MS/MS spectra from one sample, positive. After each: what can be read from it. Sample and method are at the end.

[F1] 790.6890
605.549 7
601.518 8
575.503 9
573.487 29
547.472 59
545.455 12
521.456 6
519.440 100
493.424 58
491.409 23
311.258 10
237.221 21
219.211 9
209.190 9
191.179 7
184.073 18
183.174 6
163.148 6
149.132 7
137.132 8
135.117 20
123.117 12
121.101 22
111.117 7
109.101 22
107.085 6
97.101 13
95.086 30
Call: Fragment formulas: 573.487 C37H65O4+, 547.472 C35H63O4+, 519.440 C33H59O4+, 493.424 C31H57O4+, 491.409 C31H55O4+, 95.086 C7H11+. Lipid: TG 46:3 (C49H88O6, [M+NH4]+). Only the total of carbons and double bonds is known. RT = 4087 s

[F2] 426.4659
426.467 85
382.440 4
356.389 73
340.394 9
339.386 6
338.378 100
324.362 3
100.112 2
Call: Assigned ions: 356.389 C23H50NO+, 340.394 C23H50N+, 338.378 C23H48N+. Composition C28H60NO+; not identified further. Estimated probability 0.98. RT = 4104 s

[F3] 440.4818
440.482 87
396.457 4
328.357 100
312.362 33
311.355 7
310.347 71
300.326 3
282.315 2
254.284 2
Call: Composition C29H62NO+; not identified further. Estimated probability 1.00. RT = 4125 s

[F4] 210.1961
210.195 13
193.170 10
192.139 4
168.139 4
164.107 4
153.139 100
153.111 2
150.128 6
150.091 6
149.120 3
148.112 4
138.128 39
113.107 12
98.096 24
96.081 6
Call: Main product ions: 153.139 C9H17N2+, 138.128 C9H16N+, 113.107 C6H13N2+, 98.096 C6H12N+. Likely formula C12H23N3 ([M+H]+, ion C12H24N3+). Estimated probability 0.85. RT = 4151 s

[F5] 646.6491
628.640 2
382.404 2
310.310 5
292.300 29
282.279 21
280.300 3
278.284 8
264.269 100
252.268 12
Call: Assigned ions: 292.300 C20H38N+, 264.269 C18H34N+. Cer 18:1;O2/25:0, C43H85NO3, [M+H-H2O]+; ceramide by its class-specific fragments. Double-bond positions are not determined. RT = 4004 s

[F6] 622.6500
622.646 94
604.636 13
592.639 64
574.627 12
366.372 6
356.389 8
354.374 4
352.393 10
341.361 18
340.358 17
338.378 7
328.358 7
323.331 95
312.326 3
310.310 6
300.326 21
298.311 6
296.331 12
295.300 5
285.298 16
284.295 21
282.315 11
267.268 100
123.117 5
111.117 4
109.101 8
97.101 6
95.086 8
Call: Main product ions: 592.639 C40H82NO+, 323.331 C22H43O+, 300.326 C19H42NO+, 267.268 C18H35O+. Likely formula C41H83NO2 ([M+H]+, ion C41H84NO2+). Estimated probability 0.81. RT = 4133 s

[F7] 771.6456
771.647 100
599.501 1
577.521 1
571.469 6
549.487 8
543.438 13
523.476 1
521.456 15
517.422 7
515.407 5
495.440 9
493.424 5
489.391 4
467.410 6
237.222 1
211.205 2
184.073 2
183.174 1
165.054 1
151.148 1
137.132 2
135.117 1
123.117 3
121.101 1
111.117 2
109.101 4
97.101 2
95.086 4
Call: Fragment formulas: 571.469 C35H64NaO4+, 543.438 C33H60NaO4+, 515.407 C31H56NaO4+, 109.101 C8H13+. Best ion formula, uncertain: C47H88NaO6+. RT = 4132 s

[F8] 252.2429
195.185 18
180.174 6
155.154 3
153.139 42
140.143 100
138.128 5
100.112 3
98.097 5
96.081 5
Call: Main product ions: 153.139 C9H17N2+, 140.143 C9H18N+. Likely formula C15H29N3 ([M+H]+, ion C15H30N3+). Estimated probability 0.98. RT = 4008 s

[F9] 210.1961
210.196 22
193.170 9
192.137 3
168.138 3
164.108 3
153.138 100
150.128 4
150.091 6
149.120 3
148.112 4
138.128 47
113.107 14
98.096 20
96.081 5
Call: Fragments: 153.138 C9H17N2+, 138.128 C9H16N+, 98.096 C6H12N+. Likely formula C12H23N3 ([M+H]+, ion C12H24N3+). Estimated probability 0.85. RT = 4029 s

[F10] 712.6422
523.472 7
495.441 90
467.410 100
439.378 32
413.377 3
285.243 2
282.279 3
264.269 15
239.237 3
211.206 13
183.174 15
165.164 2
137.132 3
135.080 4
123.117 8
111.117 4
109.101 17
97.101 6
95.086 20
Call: Main product ions: 495.441 C31H59O4+, 467.410 C29H55O4+, 439.378 C27H51O4+, 264.269 C18H34N+, 109.101 C8H13+, 95.086 C7H11+. triacylglycerol; TG 40:0; C43H82O6; [M+NH4]+. RT = 4056 s

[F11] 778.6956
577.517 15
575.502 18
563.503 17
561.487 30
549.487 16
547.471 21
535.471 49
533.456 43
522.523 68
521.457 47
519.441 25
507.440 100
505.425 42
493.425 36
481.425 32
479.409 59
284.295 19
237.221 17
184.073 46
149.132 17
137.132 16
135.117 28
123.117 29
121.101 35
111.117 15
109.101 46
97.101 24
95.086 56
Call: Main product ions: 522.523 C34H68NO2+, 507.440 C32H59O4+, 479.409 C30H55O4+. Precursor ion composition C48H92NO6+; no structure assigned. RT = 4119 s

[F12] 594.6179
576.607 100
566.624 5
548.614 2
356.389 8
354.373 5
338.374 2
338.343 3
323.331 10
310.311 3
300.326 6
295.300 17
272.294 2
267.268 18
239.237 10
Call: Assigned ions: 576.607 C39H78NO+, 267.268 C18H35O+. Likely formula C39H79NO2 ([M+H]+, ion C39H80NO2+). Estimated probability 0.89. RT = 4021 s

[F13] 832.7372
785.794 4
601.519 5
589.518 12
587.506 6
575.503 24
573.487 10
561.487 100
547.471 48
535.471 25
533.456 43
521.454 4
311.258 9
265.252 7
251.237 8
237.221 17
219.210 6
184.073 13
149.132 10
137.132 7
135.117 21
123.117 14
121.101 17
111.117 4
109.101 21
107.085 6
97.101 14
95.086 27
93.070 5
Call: Fragments: 561.487 C36H65O4+, 547.471 C35H63O4+. Level 3: TG 49:3 | C52H94O6 | [M+NH4]+. RT = 4173 s

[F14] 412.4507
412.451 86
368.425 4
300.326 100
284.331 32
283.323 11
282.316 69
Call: Peaks explained: 300.326 C19H42NO+, 284.331 C19H42N+, 282.316 C19H40N+. Likely formula C27H58NO ([M]+, ion C27H58NO+). Class: Organonitrogen compounds. Estimated probability 0.92. RT = 4019 s

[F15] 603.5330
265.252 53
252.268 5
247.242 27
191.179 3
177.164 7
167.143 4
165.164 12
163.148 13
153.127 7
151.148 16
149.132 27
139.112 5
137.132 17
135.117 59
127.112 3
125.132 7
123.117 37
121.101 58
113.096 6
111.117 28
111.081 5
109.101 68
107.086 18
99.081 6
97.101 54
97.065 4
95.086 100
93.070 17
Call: Main product ions: 109.101 C8H13+, 95.086 C7H11+. Likely formula C39H72O5 ([M+H-H2O]+, ion C39H71O4+). Class: Glycerolipids. Estimated probability 0.96. RT = 4011 s

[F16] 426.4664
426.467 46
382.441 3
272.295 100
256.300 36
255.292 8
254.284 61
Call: Main product ions: 272.295 C17H38NO+, 256.300 C17H38N+, 254.284 C17H36N+. Composition C28H60NO+; not identified further. Estimated probability 0.99. RT = 4044 s

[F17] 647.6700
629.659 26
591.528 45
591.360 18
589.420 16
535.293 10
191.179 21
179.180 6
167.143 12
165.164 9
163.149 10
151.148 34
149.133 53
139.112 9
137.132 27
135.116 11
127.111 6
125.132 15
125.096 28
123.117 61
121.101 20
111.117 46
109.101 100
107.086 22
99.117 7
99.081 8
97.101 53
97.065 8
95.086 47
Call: Main product ions: 149.133 C11H17+, 123.117 C9H15+, 109.101 C8H13+, 97.101 C7H13+. Best ion formula, uncertain: C44H87O2+. Estimated probability 0.81. RT = 4101 s

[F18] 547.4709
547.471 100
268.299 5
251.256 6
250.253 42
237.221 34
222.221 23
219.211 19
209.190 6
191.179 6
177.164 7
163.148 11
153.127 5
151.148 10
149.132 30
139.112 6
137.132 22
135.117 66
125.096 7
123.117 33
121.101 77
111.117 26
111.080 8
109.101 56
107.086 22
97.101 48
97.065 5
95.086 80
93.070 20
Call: Fragment formulas: 237.221 C16H29O+, 135.117 C10H15+, 121.101 C9H13+, 109.101 C8H13+, 97.101 C7H13+, 95.086 C7H11+. Likely formula C35H64O5 ([M+H-H2O]+, ion C35H63O4+). Class: Glycerolipids. Estimated probability 0.91. RT = 4139 s

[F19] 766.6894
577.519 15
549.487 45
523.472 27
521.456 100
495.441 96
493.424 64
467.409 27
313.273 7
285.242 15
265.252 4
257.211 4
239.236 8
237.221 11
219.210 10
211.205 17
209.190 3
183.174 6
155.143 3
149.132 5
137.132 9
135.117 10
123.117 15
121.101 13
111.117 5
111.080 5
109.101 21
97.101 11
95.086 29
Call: Assigned ions: 549.487 C35H65O4+, 521.456 C33H61O4+, 495.441 C31H59O4+, 493.424 C31H57O4+. triacylglycerol; TG 44:1; C47H88O6; [M+NH4]+. Only the total of carbons and double bonds is known. RT = 4141 s

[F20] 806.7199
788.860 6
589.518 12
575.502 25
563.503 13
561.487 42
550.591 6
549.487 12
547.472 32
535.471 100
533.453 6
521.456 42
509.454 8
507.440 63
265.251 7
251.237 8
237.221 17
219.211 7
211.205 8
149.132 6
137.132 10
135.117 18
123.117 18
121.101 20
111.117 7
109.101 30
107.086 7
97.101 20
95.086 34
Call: Assigned ions: 561.487 C36H65O4+, 547.472 C35H63O4+, 535.471 C34H63O4+, 521.456 C33H61O4+, 507.440 C32H59O4+, 95.086 C7H11+. Level 3: TG 47:2 | C50H92O6 | [M+NH4]+. RT = 4164 s

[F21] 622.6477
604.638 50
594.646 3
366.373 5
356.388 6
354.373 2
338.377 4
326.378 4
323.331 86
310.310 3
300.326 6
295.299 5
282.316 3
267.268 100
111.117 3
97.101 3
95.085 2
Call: Peaks explained: 604.638 C41H82NO+, 323.331 C22H43O+, 267.268 C18H35O+. Best ion formula, uncertain: C41H84NO2+. Estimated probability 0.86. RT = 4067 s

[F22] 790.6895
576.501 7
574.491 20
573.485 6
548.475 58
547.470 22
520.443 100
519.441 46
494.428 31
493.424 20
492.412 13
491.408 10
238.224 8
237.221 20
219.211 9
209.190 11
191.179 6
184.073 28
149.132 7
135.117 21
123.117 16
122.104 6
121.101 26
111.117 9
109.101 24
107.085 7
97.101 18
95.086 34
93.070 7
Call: Fragments: 519.441 C33H59O4+, 95.086 C7H11+. Lipid: TG 46:3 (C49H88O6, [M+NH4]+). RT = 4084 s

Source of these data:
Organism or sample type: Homo sapiens
Mass spectrometer: LTQ Orbitrap Velos
Method: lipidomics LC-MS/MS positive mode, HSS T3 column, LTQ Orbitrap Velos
Treatment: icMERS-CoV infection
Material: primary human airway epithelial cells
Time: 36 h
Project: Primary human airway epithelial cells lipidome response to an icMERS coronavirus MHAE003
